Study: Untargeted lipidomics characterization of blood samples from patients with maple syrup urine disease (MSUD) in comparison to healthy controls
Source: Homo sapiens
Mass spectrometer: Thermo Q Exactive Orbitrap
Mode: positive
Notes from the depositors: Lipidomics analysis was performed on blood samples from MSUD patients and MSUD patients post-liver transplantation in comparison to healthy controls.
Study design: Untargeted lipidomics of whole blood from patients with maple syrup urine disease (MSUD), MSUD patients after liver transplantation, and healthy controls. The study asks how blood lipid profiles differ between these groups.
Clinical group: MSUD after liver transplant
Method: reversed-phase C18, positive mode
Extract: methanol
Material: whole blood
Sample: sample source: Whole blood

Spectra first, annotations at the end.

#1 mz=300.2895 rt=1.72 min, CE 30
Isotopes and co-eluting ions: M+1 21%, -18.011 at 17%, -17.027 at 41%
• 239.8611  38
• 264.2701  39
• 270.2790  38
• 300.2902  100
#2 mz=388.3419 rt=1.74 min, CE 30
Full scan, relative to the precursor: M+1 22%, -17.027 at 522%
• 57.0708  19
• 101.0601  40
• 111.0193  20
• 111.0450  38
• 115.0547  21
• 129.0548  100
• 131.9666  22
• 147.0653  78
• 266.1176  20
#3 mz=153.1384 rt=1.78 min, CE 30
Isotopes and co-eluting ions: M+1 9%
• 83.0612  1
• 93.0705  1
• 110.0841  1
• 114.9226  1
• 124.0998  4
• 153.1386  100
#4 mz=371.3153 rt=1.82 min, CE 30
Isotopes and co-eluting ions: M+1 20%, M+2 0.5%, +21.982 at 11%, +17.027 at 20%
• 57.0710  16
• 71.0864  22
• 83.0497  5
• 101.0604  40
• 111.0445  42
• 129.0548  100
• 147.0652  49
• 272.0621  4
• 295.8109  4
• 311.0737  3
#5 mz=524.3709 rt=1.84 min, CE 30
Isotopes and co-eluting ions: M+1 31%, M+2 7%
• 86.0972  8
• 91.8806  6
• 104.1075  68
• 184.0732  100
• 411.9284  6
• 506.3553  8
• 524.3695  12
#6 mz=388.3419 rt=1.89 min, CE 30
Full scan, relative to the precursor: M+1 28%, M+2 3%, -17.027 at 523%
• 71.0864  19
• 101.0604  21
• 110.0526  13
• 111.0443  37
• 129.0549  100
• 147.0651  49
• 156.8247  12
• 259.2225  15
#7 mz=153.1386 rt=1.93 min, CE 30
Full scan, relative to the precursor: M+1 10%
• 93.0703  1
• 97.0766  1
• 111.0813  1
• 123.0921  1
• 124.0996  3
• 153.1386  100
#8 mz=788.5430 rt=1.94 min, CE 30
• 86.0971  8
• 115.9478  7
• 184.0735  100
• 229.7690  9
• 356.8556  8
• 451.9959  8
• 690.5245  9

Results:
1 (300.2895): Composition C18H38NO2+; not identified further.
Assigned peaks: m/z 264.2701 C18H34N+; m/z 270.2790 C17H36NO+; m/z 300.2902 C18H38NO2+ (precursor)
Possible structures for C18H34O2 [M+NH4]+ (probability): 4-hydroxyoctadec-2-enal, CCCCCCCCCCCCCCC(O)C=CC=O (24%); other (76%)
2 (388.3419): Composition C22H46NO4+; not identified further.
Assigned peaks: m/z 57.0708 C4H9+; m/z 101.0601 C5H9O2+; m/z 111.0450 C6H7O2+; m/z 115.0547 C9H7+; m/z 129.0548 C6H9O3+; m/z 147.0653 C6H11O4+
3 (153.1384): Composition C9H17N2+; not identified further.
Assigned peaks: m/z 83.0612 C4H7N2+; m/z 93.0705 C7H9+; m/z 153.1386 C9H17N2+ (precursor)
4 (371.3153): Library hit: Di(2-ethylhexyl) adipate; C22H42O4; [M+H]+; CCCCC(CC)COC(=O)CCCCC(=O)OCC(CC)CCCC.
Assigned peaks: m/z 57.0710 C4H9+; m/z 71.0864 C5H11+; m/z 83.0497 C5H7O+; m/z 101.0604 C5H9O2+; m/z 111.0445 C6H7O2+; m/z 129.0548 C6H9O3+; m/z 147.0652 C6H11O4+
5 (524.3709): Level 3: LPC 18:0 | C26H54NO7P | [M+H]+.
Assigned peaks: m/z 86.0972 C5H12N+; m/z 104.1075 C5H14NO+; m/z 184.0732 C5H15NO4P+; m/z 524.3695 C26H55NO7P+ (precursor)
6 (388.3419): Composition C22H46NO4+; not identified further.
Assigned peaks: m/z 71.0864 C5H11+; m/z 101.0604 C5H9O2+; m/z 111.0443 C6H7O2+; m/z 129.0549 C6H9O3+; m/z 147.0651 C6H11O4+
7 (153.1386): Composition C9H17N2+; not identified further.
Assigned peaks: m/z 93.0703 C7H9+; m/z 97.0766 C5H9N2+; m/z 123.0921 C7H11N2+; m/z 153.1386 C9H17N2+ (precursor)
8 (788.5430): Composition C42H79NO10P+; not identified further. Likely class: Glycerophospholipids.
Assigned peaks: m/z 86.0971 C5H12N+; m/z 184.0735 C5H15NO4P+; m/z 690.5245 C41H73NO5P+
